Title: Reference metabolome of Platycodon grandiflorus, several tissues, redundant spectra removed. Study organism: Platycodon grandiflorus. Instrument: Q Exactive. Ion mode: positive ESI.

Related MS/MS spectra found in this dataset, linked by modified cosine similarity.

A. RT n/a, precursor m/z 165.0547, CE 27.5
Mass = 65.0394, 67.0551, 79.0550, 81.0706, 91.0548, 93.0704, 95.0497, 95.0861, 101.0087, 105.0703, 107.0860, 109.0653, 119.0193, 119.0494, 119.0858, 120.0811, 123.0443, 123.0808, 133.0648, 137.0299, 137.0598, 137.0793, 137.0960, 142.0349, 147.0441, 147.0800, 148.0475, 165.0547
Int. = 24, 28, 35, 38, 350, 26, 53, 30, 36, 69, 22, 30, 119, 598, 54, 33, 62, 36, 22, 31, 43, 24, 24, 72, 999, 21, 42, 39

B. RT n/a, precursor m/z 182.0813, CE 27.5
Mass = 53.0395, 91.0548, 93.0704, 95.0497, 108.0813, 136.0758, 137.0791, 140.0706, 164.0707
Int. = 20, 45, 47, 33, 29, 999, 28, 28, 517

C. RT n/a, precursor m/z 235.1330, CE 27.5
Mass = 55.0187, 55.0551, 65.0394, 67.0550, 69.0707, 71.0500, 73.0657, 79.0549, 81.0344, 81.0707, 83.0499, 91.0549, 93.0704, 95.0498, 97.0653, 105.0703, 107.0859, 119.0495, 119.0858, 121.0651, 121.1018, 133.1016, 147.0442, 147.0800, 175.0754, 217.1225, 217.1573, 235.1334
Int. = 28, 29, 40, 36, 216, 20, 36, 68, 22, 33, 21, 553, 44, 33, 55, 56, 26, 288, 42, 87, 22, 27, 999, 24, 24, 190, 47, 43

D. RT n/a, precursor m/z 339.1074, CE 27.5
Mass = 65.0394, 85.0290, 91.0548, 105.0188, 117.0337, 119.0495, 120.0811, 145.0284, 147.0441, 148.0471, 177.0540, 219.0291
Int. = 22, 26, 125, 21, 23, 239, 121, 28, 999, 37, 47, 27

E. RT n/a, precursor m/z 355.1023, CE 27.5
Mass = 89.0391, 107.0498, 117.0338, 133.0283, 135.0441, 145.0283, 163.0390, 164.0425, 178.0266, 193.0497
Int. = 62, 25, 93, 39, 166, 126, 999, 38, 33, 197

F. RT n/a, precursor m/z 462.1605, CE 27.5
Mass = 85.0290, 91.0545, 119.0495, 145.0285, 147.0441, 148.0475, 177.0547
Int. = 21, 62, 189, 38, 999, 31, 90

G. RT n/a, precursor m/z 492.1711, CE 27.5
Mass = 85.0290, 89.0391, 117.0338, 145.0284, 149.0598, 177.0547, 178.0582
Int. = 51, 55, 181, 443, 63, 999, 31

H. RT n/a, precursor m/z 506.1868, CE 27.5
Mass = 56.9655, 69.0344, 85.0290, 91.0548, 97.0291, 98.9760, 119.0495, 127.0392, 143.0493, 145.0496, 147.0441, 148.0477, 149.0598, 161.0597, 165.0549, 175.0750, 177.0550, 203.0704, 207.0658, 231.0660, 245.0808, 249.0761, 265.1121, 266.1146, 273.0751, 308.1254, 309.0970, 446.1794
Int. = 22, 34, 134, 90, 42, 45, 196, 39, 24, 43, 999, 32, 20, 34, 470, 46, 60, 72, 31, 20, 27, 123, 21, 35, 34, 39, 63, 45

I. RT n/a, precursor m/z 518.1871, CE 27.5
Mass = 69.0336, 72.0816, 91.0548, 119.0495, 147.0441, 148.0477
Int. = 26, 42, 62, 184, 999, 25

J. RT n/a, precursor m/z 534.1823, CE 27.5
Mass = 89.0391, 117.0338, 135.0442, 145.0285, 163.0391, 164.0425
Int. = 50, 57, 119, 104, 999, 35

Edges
D to F: +123.0531, +C3H9NO4
D to I: +179.0797, +C6H13NO5
D to E: +15.9949, +O
A to D: +174.0527, +C7H10O5
F to G: +30.0106, +CH2O
F to H: +44.0263, +C2H4O
E to J: +179.0800, +C6H13NO5
A to B: +17.0266, +H3N
A to C: +70.0783, +C5H10

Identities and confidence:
D: C16H18O8, seen as [M+H]+. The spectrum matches 1,3,4-trihydroxy-5-[(E)-3-(4-hydroxyphenyl)prop-2-enoyl]oxycyclohexane-1-carboxylic acid, O=C(C=Cc1ccc(O)cc1)OC1CC(O)(C(=O)O)CC(O)C1O (MSI level 2). The isomer 4-P-Coumaroylquinic acid (O=C(C=Cc1ccc(O)cc1)OC1C(O)CC(O)(C(=O)O)CC1O) fits about as well.
F: C19H28NO12+; most likely C19H24O12 as [M+NH4]+. No structure assigned. (p = 0.91)
I: C22H32NO13+; most likely C22H28O13 as [M+NH4]+. No structure assigned.
E: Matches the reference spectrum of Chlorogenic Acid. Formula C16H18O9, ion [M+H]+, structure O=C(C=Cc1ccc(O)c(O)c1)OC1CC(O)(C(=O)O)CC(O)C1O. The spectrum does not separate it from Cryptochlorogenic acid (O=C(C=Cc1ccc(O)c(O)c1)OC1C(O)CC(O)(C(=O)O)CC1O). Compound class: Organic oxygen compounds / Organooxygen compounds.
A: [M+H]+ of C9H8O3. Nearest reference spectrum p-coumaric acid, O=C(O)C=Cc1ccc(O)cc1; the fit is partial, so an isomer is as likely. The spectrum does not separate it from 3-hydroxycinnamic acid (O=C(O)C=Cc1cccc(O)c1).
G: C20H30NO13+; most likely C20H26O13 as [M+NH4]+. No structure assigned. (p = 0.94)
H: C21H32NO13+; most likely C21H28O13 as [M+NH4]+. No structure assigned.
J: C22H32NO14+; most likely C22H28O14 as [M+NH4]+. No structure assigned.
B: C9H12NO3+; most likely C9H11NO3 as [M+H]+. No structure assigned. (p = 0.85)
C: C14H19O3+; most likely C14H18O3 as [M+H]+. No structure assigned.
